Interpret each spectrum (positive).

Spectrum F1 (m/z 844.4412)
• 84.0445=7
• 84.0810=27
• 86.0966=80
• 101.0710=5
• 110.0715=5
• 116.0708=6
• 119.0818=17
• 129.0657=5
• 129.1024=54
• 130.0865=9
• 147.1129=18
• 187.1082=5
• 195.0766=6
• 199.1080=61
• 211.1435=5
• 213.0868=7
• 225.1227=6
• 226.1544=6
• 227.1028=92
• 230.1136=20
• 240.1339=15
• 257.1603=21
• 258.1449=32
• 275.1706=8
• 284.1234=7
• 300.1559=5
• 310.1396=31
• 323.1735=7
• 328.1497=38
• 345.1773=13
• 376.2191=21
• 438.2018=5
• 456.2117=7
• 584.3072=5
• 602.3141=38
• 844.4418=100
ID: C36H62N9O14+; most likely C36H61N9O14 as [M+H]+. No structure assigned. (p = 0.95). It comes off at 106 s.
Annotated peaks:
  844.4418: C36H62N9O14+ (precursor)
  584.3072: C29H46NO11+
  438.2018: C24H28N3O5+
  376.2191: C15H30N5O6+
  345.1773: C14H25N4O6+
  328.1497: C14H22N3O6+
  323.1735: C16H19N8+
  310.1396: C14H20N3O5+
  300.1559: C13H22N3O5+
  284.1234: C12H18N3O5+
  258.1449: C11H20N3O4+
  257.1603: C11H21N4O3+
  240.1339: C11H18N3O3+
  230.1136: C9H16N3O4+
  227.1028: C10H15N2O4+
  226.1544: C11H20N3O2+
  225.1227: C11H17N2O3+
  213.0868: C9H13N2O4+
  211.1435: C11H19N2O2+
  199.1080: C9H15N2O3+
  195.0766: C9H11N2O3+
  187.1082: C8H15N2O3+
  147.1129: C6H15N2O2+
  130.0865: C6H12NO2+
  129.1024: C6H13N2O+
  129.0657: C5H9N2O2+
  119.0818: C4H11N2O2+
  116.0708: C5H10NO2+
  110.0715: C5H8N3+
  101.0710: C4H9N2O+
  86.0966: C5H12N+
  84.0810: C5H10N+
  84.0445: C4H6NO+

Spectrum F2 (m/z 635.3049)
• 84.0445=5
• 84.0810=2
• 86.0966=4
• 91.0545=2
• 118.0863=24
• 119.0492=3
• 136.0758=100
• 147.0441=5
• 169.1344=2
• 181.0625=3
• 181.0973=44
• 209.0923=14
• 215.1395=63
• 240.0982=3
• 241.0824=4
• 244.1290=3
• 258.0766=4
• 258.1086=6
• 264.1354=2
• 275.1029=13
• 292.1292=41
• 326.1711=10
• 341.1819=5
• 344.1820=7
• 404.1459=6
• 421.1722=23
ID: C29H43N6O10+; most likely C29H42N6O10 as [M+H]+. No structure assigned. Likely class: Carboxylic acids and derivatives. (p = 1.00). It comes off at 109 s.
Annotated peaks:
  421.1722: C19H25N4O7+
  404.1459: C19H22N3O7+
  344.1820: C15H26N3O6+
  341.1819: C15H25N4O5+
  326.1711: C15H24N3O5+
  292.1292: C14H18N3O4+
  275.1029: C14H15N2O4+
  258.1086: C10H16N3O5+
  258.0766: C14H12NO4+
  241.0824: C10H13N2O5+
  215.1395: C10H19N2O3+
  209.0923: C10H13N2O3+
  181.0973: C9H13N2O2+
  147.0441: C9H7O2+
  136.0758: C8H10NO+
  118.0863: C5H12NO2+
  84.0445: C4H6NO+
Structure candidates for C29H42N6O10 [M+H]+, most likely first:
  0.23 CC(C)C(NC(=O)C1CCCN1C(=O)C(CCC(=O)O)NC(=O)C(CCC(N)=O)NC(=O)C(N)Cc1ccc(O)cc1)C(=O)O (in silico)
  0.77 none of these

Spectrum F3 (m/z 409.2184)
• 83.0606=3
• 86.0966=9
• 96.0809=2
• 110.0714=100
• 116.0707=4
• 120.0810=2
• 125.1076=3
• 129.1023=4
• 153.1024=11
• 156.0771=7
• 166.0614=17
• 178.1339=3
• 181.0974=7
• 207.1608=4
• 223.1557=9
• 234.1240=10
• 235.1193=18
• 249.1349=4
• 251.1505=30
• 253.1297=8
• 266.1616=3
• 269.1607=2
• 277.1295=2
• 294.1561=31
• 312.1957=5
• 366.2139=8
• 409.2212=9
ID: C18H29N6O5+; most likely C18H28N6O5 as [M+H]+. No structure assigned. (p = 0.99). It comes off at 109 s.
Annotated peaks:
  409.2212: C18H29N6O5+ (precursor)
  366.2139: C17H28N5O4+
  294.1561: C13H20N5O3+
  253.1297: C11H17N4O3+
  251.1505: C12H19N4O2+
  249.1349: C12H17N4O2+
  235.1193: C11H15N4O2+
  234.1240: C12H16N3O2+
  223.1557: C11H19N4O+
  181.0974: C9H13N2O2+
  166.0614: C7H8N3O2+
  156.0771: C6H10N3O2+
  153.1024: C8H13N2O+
  110.0714: C5H8N3+
  86.0966: C5H12N+
Structure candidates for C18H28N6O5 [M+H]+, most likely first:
  0.13 CC(C)CC(NC(N)=O)C(=O)NC(Cc1cnc[nH]1)C(=O)N1CCCC1C(=O)O (in silico)
  0.87 none of these

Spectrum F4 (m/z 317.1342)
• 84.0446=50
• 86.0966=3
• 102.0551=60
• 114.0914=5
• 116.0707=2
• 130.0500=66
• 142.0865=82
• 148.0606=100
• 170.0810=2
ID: C13H21N2O7+; most likely C13H20N2O7 as [M+H]+. No structure assigned. Likely class: Carboxylic acids and derivatives. (p = 0.96). It comes off at 109 s.
Annotated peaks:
  148.0606: C5H10NO4+
  142.0865: C7H12NO2+
  130.0500: C5H8NO3+
  114.0914: C6H12NO+
  102.0551: C4H8NO2+
  84.0446: C4H6NO+
Structure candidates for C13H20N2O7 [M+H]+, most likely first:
  0.12 CC(=O)C(=O)NC(C(=O)NC(CCC(=O)O)C(=O)O)C(C)C (in silico)
  0.88 none of these

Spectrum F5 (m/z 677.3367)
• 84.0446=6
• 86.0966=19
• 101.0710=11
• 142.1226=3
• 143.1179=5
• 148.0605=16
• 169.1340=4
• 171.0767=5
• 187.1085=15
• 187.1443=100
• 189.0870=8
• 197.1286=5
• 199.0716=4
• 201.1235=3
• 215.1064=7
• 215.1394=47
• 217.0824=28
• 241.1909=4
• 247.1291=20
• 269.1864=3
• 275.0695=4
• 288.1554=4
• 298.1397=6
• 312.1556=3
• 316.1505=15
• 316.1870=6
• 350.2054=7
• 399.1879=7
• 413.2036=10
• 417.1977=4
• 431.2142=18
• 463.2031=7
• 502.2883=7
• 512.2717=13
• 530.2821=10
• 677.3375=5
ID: C28H49N6O13+; most likely C28H48N6O13 as [M+H]+. No structure assigned. Likely class: Carboxylic acids and derivatives. (p = 0.98). It comes off at 111 s.
Annotated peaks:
  677.3375: C28H49N6O13+ (precursor)
  502.2883: C22H40N5O8+
  463.2031: C18H31N4O10+
  431.2142: C18H31N4O8+
  413.2036: C18H29N4O7+
  399.1879: C17H27N4O7+
  316.1870: C14H26N3O5+
  316.1505: C13H22N3O6+
  298.1397: C13H20N3O5+
  288.1554: C12H22N3O5+
  247.1291: C10H19N2O5+
  241.1909: C13H25N2O2+
  217.0824: C8H13N2O5+
  215.1394: C10H19N2O3+
  215.1064: C14H15O2+
  197.1286: C10H17N2O2+
  189.0870: C7H13N2O4+
  187.1443: C9H19N2O2+
  187.1085: C8H15N2O3+
  171.0767: C7H11N2O3+
  148.0605: C5H10NO4+
  143.1179: C7H15N2O+
  101.0710: C4H9N2O+
  86.0966: C5H12N+
  84.0446: C4H6NO+

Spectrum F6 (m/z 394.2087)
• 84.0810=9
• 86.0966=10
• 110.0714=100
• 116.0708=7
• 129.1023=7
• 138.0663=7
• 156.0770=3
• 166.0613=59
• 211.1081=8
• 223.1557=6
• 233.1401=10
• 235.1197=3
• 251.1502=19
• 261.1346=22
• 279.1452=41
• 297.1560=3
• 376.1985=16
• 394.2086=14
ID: C18H28N5O5+; most likely C18H27N5O5 as [M+H]+. No structure assigned. Likely class: Carboxylic acids and derivatives. (p = 0.98). It comes off at 112 s.
Annotated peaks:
  394.2086: C18H28N5O5+ (precursor)
  376.1985: C18H26N5O4+
  279.1452: C13H19N4O3+
  261.1346: C13H17N4O2+
  251.1502: C12H19N4O2+
  233.1401: C12H17N4O+
  223.1557: C11H19N4O+
  211.1081: C10H15N2O3+
  166.0613: C7H8N3O2+
  138.0663: C6H8N3O+
  129.1023: C6H13N2O+
  116.0708: C5H10NO2+
  110.0714: C5H8N3+
  86.0966: C5H12N+
  84.0810: C5H10N+
Structure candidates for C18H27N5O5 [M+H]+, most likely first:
  0.07 CC(C)CC(NC(=O)C(Cc1cnc[nH]1)NC=O)C(=O)N1CCCC1C(=O)O (in silico)
  0.03 CCC(C)C(NC=O)C(=O)NC(Cc1cnc[nH]1)C(=O)N1CCCC1C(=O)O (in silico)
  0.90 none of these

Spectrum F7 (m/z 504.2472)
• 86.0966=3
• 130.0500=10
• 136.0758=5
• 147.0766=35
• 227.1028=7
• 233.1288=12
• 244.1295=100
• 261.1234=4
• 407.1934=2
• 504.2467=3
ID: The ion is C24H34N5O7+. Likely class: Polypeptides. (p = 1.00). It comes off at 115 s.
Annotated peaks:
  504.2467: C24H34N5O7+ (precursor)
  261.1234: C14H17N2O3+
  244.1295: C10H18N3O4+
  233.1288: C13H17N2O2+
  227.1028: C10H15N2O4+
  147.0766: C5H11N2O3+
  136.0758: C8H10NO+
  130.0500: C5H8NO3+

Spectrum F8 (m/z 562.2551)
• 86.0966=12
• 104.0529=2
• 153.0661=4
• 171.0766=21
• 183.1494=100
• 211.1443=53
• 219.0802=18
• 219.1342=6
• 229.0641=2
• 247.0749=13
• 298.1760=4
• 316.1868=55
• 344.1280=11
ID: C23H40N5O9S+; most likely C23H39N5O9S as [M+H]+. No structure assigned. Likely class: Polypeptides. (p = 1.00). It comes off at 116 s.
Annotated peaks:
  344.1280: C14H22N3O5S+
  316.1868: C14H26N3O5+
  298.1760: C14H24N3O4+
  219.1342: C9H19N2O4+
  211.1443: C11H19N2O2+
  183.1494: C10H19N2O+
  171.0766: C7H11N2O3+
  86.0966: C5H12N+
Structure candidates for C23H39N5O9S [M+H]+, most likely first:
  0.11 CCC(C)C(NC(=O)C1CCCN1C(=O)C(CCSC)NC(=O)C(N)CC(=O)O)C(=O)NC(CO)C(=O)O (in silico)
  0.06 CSCCC(NC(=O)C(N)CC(=O)O)C(=O)N1CCCC1C(=O)NC(CC(C)C)C(=O)NC(CO)C(=O)O (in silico)
  0.83 none of these

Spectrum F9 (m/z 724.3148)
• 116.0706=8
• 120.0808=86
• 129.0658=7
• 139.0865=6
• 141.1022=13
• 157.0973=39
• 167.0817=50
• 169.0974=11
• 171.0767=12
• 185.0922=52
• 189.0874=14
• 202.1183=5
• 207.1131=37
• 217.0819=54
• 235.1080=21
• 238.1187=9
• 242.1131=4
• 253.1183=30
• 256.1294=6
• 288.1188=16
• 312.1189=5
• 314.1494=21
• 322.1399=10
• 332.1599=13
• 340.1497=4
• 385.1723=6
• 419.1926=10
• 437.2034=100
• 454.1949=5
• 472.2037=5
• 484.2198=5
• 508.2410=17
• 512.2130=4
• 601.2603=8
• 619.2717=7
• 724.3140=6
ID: C31H46N7O13+; most likely C31H45N7O13 as [M+H]+. No structure assigned. (p = 0.92). It comes off at 116 s.
Annotated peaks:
  724.3140: C31H46N7O13+ (precursor)
  619.2717: C28H39N6O10+
  508.2410: C23H34N5O8+
  484.2198: C24H30N5O6+
  385.1723: C16H25N4O7+
  332.1599: C17H22N3O4+
  322.1399: C15H20N3O5+
  314.1494: C17H20N3O3+
  312.1189: C13H18N3O6+
  288.1188: C11H18N3O6+
  256.1294: C11H18N3O4+
  253.1183: C12H17N2O4+
  238.1187: C11H16N3O3+
  235.1080: C12H15N2O3+
  217.0819: C8H13N2O5+
  207.1131: C11H15N2O2+
  202.1183: C8H16N3O3+
  189.0874: C7H13N2O4+
  185.0922: C8H13N2O3+
  171.0767: C7H11N2O3+
  169.0974: C8H13N2O2+
  167.0817: C8H11N2O2+
  157.0973: C7H13N2O2+
  141.1022: C7H13N2O+
  139.0865: C7H11N2O+
  129.0658: C5H9N2O2+
  120.0808: C8H10N+
  116.0706: C5H10NO2+

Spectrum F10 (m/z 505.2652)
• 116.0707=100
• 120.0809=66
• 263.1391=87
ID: The ion is C25H37N4O7+. (p = 1.00). It comes off at 117 s.
Annotated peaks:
  263.1391: C14H19N2O3+
  120.0809: C8H10N+
  116.0707: C5H10NO2+

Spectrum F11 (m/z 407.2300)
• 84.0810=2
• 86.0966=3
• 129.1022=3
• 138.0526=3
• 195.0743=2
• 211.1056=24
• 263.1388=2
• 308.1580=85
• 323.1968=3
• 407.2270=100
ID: No confident match or formula. It comes off at 117 s.

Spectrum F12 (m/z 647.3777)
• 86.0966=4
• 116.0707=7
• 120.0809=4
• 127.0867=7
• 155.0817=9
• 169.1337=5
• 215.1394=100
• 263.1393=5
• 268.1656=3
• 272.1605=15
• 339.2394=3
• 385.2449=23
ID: C32H51N6O8+; most likely C32H50N6O8 as [M+H]+. No structure assigned. (p = 0.98). It comes off at 118 s.
Annotated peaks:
  385.2449: C18H33N4O5+
  272.1605: C12H22N3O4+
  263.1393: C14H19N2O3+
  215.1394: C10H19N2O3+
  169.1337: C9H17N2O+
  155.0817: C7H11N2O2+
  127.0867: C6H11N2O+
  120.0809: C8H10N+
  116.0707: C5H10NO2+

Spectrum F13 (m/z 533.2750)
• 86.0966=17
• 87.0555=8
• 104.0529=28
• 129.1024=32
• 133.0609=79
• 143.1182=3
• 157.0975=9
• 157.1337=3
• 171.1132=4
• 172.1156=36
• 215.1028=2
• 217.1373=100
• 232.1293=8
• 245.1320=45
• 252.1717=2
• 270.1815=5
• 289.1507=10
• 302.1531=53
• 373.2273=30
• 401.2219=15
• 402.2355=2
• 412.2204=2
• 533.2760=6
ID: C22H41N6O7S+; most likely C22H40N6O7S as [M+H]+. No structure assigned. Likely class: Carboxylic acids and derivatives. (p = 1.00). It comes off at 118 s.
Annotated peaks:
  533.2760: C22H41N6O7S+ (precursor)
  401.2219: C18H33N4O4S+
  373.2273: C17H33N4O3S+
  302.1531: C13H24N3O3S+
  289.1507: C11H21N4O5+
  270.1815: C13H24N3O3+
  232.1293: C9H18N3O4+
  217.1373: C10H21N2OS+
  172.1156: C9H18NS+
  157.0975: C7H13N2O2+
  133.0609: C4H9N2O3+
  129.1024: C6H13N2O+
  104.0529: C4H10NS+
  87.0555: C3H7N2O+
  86.0966: C5H12N+
Structure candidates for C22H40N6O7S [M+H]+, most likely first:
  0.15 CSCCC(N)C(=O)NC(CC(C)C)C(=O)NCC(=O)NC(C(=O)NC(CC(N)=O)C(=O)O)C(C)C (in silico)
  0.85 none of these

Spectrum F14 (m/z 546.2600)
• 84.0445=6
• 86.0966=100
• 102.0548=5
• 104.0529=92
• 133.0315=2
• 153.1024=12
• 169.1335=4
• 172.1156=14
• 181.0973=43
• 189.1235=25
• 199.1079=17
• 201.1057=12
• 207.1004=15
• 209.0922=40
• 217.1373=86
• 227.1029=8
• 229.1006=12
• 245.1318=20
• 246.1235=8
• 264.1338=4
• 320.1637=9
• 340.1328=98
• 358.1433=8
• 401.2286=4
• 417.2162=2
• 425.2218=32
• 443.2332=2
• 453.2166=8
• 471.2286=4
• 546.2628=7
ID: C23H40N5O8S+; most likely C23H39N5O8S as [M+H]+. No structure assigned. (p = 0.99). It comes off at 119 s.
Annotated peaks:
  546.2628: C23H40N5O8S+ (precursor)
  453.2166: C21H33N4O5S+
  358.1433: C15H24N3O5S+
  340.1328: C15H22N3O4S+
  320.1637: C13H26N3O4S+
  246.1235: C13H16N3O2+
  227.1029: C10H15N2O4+
  217.1373: C10H21N2OS+
  209.0922: C10H13N2O3+
  207.1004: C10H13N3O2+•
  201.1057: C9H17N2OS+
  199.1079: C9H15N2O3+
  189.1235: C8H17N2O3+
  181.0973: C9H13N2O2+
  172.1156: C9H18NS+
  153.1024: C8H13N2O+
  104.0529: C4H10NS+
  102.0548: C4H8NO2+
  86.0966: C5H12N+
  84.0445: C4H6NO+
Structure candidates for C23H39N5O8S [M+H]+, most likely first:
  0.12 CSCCC(NC(=O)C1CCCN1C(=O)C(N)CCC(=O)O)C(=O)NC(CC(C)C)C(=O)NCC(=O)O (in silico)
  0.04 CCC(C)C(NC(=O)C(CCSC)NC(=O)C1CCCN1C(=O)C(N)CCC(=O)O)C(=O)NCC(=O)O (in silico)
  0.84 none of these

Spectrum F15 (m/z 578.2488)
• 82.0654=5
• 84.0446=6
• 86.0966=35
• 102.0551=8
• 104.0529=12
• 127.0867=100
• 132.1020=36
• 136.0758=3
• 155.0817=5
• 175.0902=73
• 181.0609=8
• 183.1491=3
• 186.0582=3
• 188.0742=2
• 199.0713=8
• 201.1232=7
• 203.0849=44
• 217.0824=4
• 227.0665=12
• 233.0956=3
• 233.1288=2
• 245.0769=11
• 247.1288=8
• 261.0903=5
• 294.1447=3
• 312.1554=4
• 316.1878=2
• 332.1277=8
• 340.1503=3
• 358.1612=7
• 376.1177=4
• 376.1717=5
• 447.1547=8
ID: C23H40N5O10S+; most likely C23H39N5O10S as [M+H]+. No structure assigned. Likely class: Carboxylic acids and derivatives. (p = 0.99). It comes off at 122 s.
Annotated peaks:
  447.1547: C17H27N4O8S+
  376.1717: C15H26N3O8+
  358.1612: C15H24N3O7+
  332.1277: C13H22N3O5S+
  312.1554: C14H22N3O5+
  247.1288: C10H19N2O5+
  245.0769: C9H13N2O6+
  227.0665: C9H11N2O5+
  201.1232: C9H17N2O3+
  199.0713: C8H11N2O4+
  181.0609: C8H9N2O3+
  175.0902: C7H15N2OS+
  155.0817: C7H11N2O2+
  132.1020: C6H14NO2+
  127.0867: C6H11N2O+
  104.0529: C4H10NS+
  102.0551: C4H8NO2+
  86.0966: C5H12N+
  84.0446: C4H6NO+
  82.0654: C5H8N+
Structure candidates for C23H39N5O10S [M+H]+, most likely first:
  0.10 CCC(C)C(NC(=O)C(CC(=O)O)NC(=O)C(CCC(=O)O)NC(=O)C(CCSC)NC(=O)C(C)N)C(=O)O (in silico)
  0.90 none of these

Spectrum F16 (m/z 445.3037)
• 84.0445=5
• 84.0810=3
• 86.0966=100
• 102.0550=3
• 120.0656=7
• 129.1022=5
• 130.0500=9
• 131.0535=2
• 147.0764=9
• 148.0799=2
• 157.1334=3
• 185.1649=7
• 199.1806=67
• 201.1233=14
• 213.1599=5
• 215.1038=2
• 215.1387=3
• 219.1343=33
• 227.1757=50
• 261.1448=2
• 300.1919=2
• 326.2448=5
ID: C21H41N4O6+; most likely C21H40N4O6 as [M+H]+. No structure assigned. Likely class: Polypeptides. (p = 0.96). It comes off at 122 s.
Annotated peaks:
  326.2448: C17H32N3O3+
  227.1757: C12H23N2O2+
  219.1343: C9H19N2O4+
  213.1599: C11H21N2O2+
  201.1233: C9H17N2O3+
  199.1806: C11H23N2O+
  185.1649: C10H21N2O+
  147.0764: C5H11N2O3+
  130.0500: C5H8NO3+
  129.1022: C6H13N2O+
  120.0656: C4H10NO3+
  86.0966: C5H12N+
  84.0445: C4H6NO+

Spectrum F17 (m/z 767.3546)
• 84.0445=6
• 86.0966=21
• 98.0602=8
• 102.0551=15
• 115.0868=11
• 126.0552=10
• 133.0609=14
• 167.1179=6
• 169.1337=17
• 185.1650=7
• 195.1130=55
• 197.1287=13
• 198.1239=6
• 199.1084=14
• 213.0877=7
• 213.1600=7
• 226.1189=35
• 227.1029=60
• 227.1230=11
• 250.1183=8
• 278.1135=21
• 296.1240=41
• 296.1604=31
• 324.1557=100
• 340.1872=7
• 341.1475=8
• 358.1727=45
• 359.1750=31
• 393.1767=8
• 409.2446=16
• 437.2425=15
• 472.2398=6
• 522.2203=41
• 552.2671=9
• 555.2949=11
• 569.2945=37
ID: C33H51N8O13+; most likely C33H50N8O13 as [M+H]+. No structure assigned. Likely class: Polypeptides. (p = 0.90). It comes off at 123 s.
Annotated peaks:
  522.2203: C23H32N5O9+
  437.2425: C24H31N5O3+•
  359.1750: C23H23N2O2+
  358.1727: C14H24N5O6+
  341.1475: C15H17N8O2+
  340.1872: C16H26N3O5+
  324.1557: C15H22N3O5+
  296.1604: C14H22N3O4+
  296.1240: C13H18N3O5+
  278.1135: C13H16N3O4+
  250.1183: C12H16N3O3+
  227.1029: C10H15N2O4+
  226.1189: C10H16N3O3+
  213.1600: C11H21N2O2+
  199.1084: C9H15N2O3+
  198.1239: C9H16N3O2+
  197.1287: C10H17N2O2+
  195.1130: C10H15N2O2+
  185.1650: C10H21N2O+
  169.1337: C9H17N2O+
  167.1179: C9H15N2O+
  133.0609: C4H9N2O3+
  126.0552: C6H8NO2+
  115.0868: C5H11N2O+
  102.0551: C4H8NO2+
  98.0602: C5H8NO+
  86.0966: C5H12N+
  84.0445: C4H6NO+

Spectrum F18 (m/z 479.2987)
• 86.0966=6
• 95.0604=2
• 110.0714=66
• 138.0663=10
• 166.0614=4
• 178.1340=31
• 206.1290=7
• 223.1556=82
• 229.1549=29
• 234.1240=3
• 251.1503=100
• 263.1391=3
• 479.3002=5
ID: The ion is C23H39N6O5+. (p = 0.94). It comes off at 124 s.
Annotated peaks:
  479.3002: C23H39N6O5+ (precursor)
  251.1503: C12H19N4O2+
  229.1549: C11H21N2O3+
  223.1556: C11H19N4O+
  206.1290: C11H16N3O+
  178.1340: C10H16N3+
  138.0663: C6H8N3O+
  110.0714: C5H8N3+
  86.0966: C5H12N+

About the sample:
Source: Bacillus cereus
Instrument: Q Exactive
Study design: Bacillus cereus AH187 wild type and mutant strains were grown on solid LB medium for 48 h. The design compares mutants with the wild type by untargeted mass spectrometry.
Preparation in this study: Solid LB culture, 48 h; LC-MS/MS on a Q Exactive.
Time: 48 h
Genotype: cesD mutant
Medium: LB agar
Strain: AH187
Title: Baccereus
Accession: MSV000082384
